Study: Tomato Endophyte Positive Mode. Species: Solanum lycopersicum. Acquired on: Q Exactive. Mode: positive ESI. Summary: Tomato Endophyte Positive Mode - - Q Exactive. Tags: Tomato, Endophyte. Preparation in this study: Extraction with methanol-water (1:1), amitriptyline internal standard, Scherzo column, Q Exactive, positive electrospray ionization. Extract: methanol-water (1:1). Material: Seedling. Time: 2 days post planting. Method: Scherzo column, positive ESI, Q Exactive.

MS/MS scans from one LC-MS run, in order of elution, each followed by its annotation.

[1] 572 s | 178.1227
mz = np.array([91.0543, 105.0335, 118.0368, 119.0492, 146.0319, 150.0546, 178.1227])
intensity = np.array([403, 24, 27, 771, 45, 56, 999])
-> Ion formula C11H16NO+; adduct and structure open.
Chance of each structure for C11H16NO [M]+: [(E)-2-(4-hydroxyphenyl)ethenyl]-trimethylazanium, C[N+](C)(C)C=Cc1ccc(O)cc1, p=0.12; trimethyl(phenacyl)azanium, C[N+](C)(C)CC(=O)c1ccccc1, p=0.10; trimethyl-(4-methylbenzoyl)azanium, Cc1ccc(C(=O)[N+](C)(C)C)cc1, p=0.06; (2-formylphenyl)methyl-trimethylazanium, C[N+](C)(C)Cc1ccccc1C=O, p=0.05; none of these, p=0.67
Fragment ions: 178.1227 = C11H16NO+ (precursor); 119.0492 = C8H7O+ (C3H9N lost); 91.0543 = C7H7+ (C4H9NO lost)

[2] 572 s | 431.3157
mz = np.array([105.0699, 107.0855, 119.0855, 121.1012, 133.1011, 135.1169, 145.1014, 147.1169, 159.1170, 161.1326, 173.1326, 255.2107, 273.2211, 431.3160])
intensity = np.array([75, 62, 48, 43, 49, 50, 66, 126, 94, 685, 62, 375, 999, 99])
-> Ion formula C27H43O4+; adduct and structure open. Class: Steroids and steroid derivatives.
Fragment ions: 431.3160 = C27H43O4+ (precursor); 273.2211 = C19H29O+; 255.2107 = C19H27+; 173.1326 = C13H17+; 161.1326 = C12H17+; 159.1170 = C12H15+; 147.1169 = C11H15+; 145.1014 = C11H13+; 135.1169 = C10H15+; 133.1011 = C10H13+; 121.1012 = C9H13+; 119.0855 = C9H11+; 107.0855 = C8H11+; 105.0699 = C8H9+

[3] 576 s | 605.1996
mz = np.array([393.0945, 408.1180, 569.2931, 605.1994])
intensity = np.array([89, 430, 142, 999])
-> C31H34NaO11+; most likely C31H34O11 as [M+Na]+. No structure assigned.
Chance of each structure for C31H34O11 [M+Na]+: buddlenol A, COc1cc(C(O)C(CO)Oc2c(OC)cc(C3Oc4c(OC)cc(C=CC=O)cc4C3CO)cc2OC)ccc1O, p=0.36; none of these, p=0.64
Fragment ions: 605.1994 = C31H34NaO11+ (precursor); 408.1180 = C21H21NaO7+•; 393.0945 = C20H18NaO7+

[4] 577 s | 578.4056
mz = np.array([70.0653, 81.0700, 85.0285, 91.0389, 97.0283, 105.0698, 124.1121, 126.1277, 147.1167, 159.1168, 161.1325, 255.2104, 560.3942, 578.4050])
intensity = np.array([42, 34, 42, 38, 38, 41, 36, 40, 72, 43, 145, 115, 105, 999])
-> Ion formula C33H56NO7+; adduct and structure open. Class: Steroids and steroid derivatives.
Fragment ions: 578.4050 = C33H56NO7+ (precursor); 560.3942 = C33H54NO6+ (H2O lost); 255.2104 = C19H27+; 161.1325 = C12H17+; 159.1168 = C12H15+; 147.1167 = C11H15+; 126.1277 = C8H16N+; 124.1121 = C8H14N+; 105.0698 = C8H9+; 97.0283 = C5H5O2+; 91.0389 = C3H7O3+; 85.0285 = C4H5O2+; 81.0700 = C6H9+; 70.0653 = C4H8N+

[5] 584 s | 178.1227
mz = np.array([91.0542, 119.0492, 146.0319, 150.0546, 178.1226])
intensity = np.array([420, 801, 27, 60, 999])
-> Ion formula C11H16NO+; adduct and structure open.
Chance of each structure for C11H16NO [M]+: [(E)-2-(4-hydroxyphenyl)ethenyl]-trimethylazanium, C[N+](C)(C)C=Cc1ccc(O)cc1, p=0.12; trimethyl(phenacyl)azanium, C[N+](C)(C)CC(=O)c1ccccc1, p=0.10; trimethyl-(4-methylbenzoyl)azanium, Cc1ccc(C(=O)[N+](C)(C)C)cc1, p=0.06; (2-formylphenyl)methyl-trimethylazanium, C[N+](C)(C)Cc1ccccc1C=O, p=0.05; none of these, p=0.67
Fragment ions: 178.1226 = C11H16NO+ (precursor); 119.0492 = C8H7O+ (C3H9N lost); 91.0542 = C7H7+ (C4H9NO lost)

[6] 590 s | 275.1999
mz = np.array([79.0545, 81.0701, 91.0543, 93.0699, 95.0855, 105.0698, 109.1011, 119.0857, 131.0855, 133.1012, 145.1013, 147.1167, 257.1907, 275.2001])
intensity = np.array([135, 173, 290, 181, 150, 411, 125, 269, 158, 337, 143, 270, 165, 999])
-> Ion formula C18H27O2+; adduct and structure open. Class: Fatty Acyls.
Fragment ions: 275.2001 = C18H27O2+ (precursor); 257.1907 = C18H25O+ (H2O lost); 147.1167 = C11H15+; 145.1013 = C11H13+; 133.1012 = C10H13+; 131.0855 = C10H11+; 119.0857 = C9H11+; 109.1011 = C8H13+; 105.0698 = C8H9+; 95.0855 = C7H11+; 93.0699 = C7H9+; 91.0543 = C7H7+; 81.0701 = C6H9+; 79.0545 = C6H7+

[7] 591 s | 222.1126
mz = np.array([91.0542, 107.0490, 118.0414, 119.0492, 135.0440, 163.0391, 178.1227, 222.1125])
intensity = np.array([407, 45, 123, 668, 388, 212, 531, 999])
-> Ion formula C12H16NO3+; adduct and structure open.
Fragment ions: 222.1125 = C12H16NO3+ (precursor); 178.1227 = C11H16NO+ (CO2 lost); 163.0391 = C9H7O3+ (C3H9N lost); 135.0440 = C8H7O2+ (C4H9NO lost); 119.0492 = C8H7O+; 118.0414 = C8H6O+•; 107.0490 = C7H7O+; 91.0542 = C7H7+

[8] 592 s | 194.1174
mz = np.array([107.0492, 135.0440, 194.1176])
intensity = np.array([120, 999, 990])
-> Ion formula C11H16NO2+; adduct and structure open.
Fragment ions: 194.1176 = C11H16NO2+ (precursor); 135.0440 = C8H7O2+ (C3H9N lost); 107.0492 = C7H7O+ (C4H9NO lost)
